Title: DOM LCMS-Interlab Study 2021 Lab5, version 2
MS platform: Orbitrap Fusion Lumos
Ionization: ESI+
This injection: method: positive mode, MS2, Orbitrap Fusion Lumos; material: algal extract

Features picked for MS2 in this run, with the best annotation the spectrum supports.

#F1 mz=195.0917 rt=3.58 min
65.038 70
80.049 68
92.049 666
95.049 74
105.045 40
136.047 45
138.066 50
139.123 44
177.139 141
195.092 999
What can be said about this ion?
Composition C13H11N2+; not identified further. Estimated probability 0.99.
Annotated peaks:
  65.038 C5H5+
  80.049 C5H6N+
  92.049 C6H6N+
  105.045 C6H5N2+ loss of C7H6
  195.092 C13H11N2+ (precursor)

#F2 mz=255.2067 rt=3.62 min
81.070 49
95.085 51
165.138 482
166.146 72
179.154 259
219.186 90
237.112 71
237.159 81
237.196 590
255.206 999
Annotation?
Ion formula probably C14H27N2O2+. Estimated probability 0.77.
Annotated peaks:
  81.070 C6H9+
  95.085 C7H11+
  165.138 C10H17N2+ loss of C4H10O2
  179.154 C11H19N2+ loss of C3H8O2
  219.186 C14H23N2+ loss of 2 H2O
  237.196 C14H25N2O+ loss of H2O
  255.206 C14H27N2O2+ (precursor)

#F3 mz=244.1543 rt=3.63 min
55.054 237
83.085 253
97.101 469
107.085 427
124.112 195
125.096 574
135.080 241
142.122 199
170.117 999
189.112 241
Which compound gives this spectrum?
Composition C12H22NO4+; not identified further. Estimated probability 1.00.
Annotated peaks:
  55.054 C4H7+
  83.085 C6H11+
  97.101 C7H13+
  107.085 C8H11+
  124.112 C8H14N+
  125.096 C8H13O+
  135.080 C9H11O+
  142.122 C8H16NO+
  170.117 C9H16NO2+ loss of C3H6O2
  189.112 C9H17O4+ loss of C3H5N

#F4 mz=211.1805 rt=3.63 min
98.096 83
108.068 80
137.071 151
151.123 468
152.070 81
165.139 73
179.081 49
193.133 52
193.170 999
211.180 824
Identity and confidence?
Likely formula C12H22N2O ([M+H]+, ion C12H23N2O+). Estimated probability 0.84.
Annotated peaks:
  98.096 C6H12N+
  151.123 C9H15N2+ loss of C3H8O
  165.139 C10H17N2+ loss of C2H6O
  193.170 C12H21N2+ loss of H2O
  211.180 C12H23N2O+ (precursor)

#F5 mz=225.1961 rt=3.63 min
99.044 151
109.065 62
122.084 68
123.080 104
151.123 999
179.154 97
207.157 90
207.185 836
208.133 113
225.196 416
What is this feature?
Likely formula C13H24N2O ([M+H]+, ion C13H25N2O+). Estimated probability 0.79.
Annotated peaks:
  109.065 C7H9O+
  123.080 C8H11O+
  151.123 C9H15N2+ loss of C4H10O
  179.154 C11H19N2+ loss of C2H6O
  207.185 C13H23N2+ loss of H2O
  225.196 C13H25N2O+ (precursor)
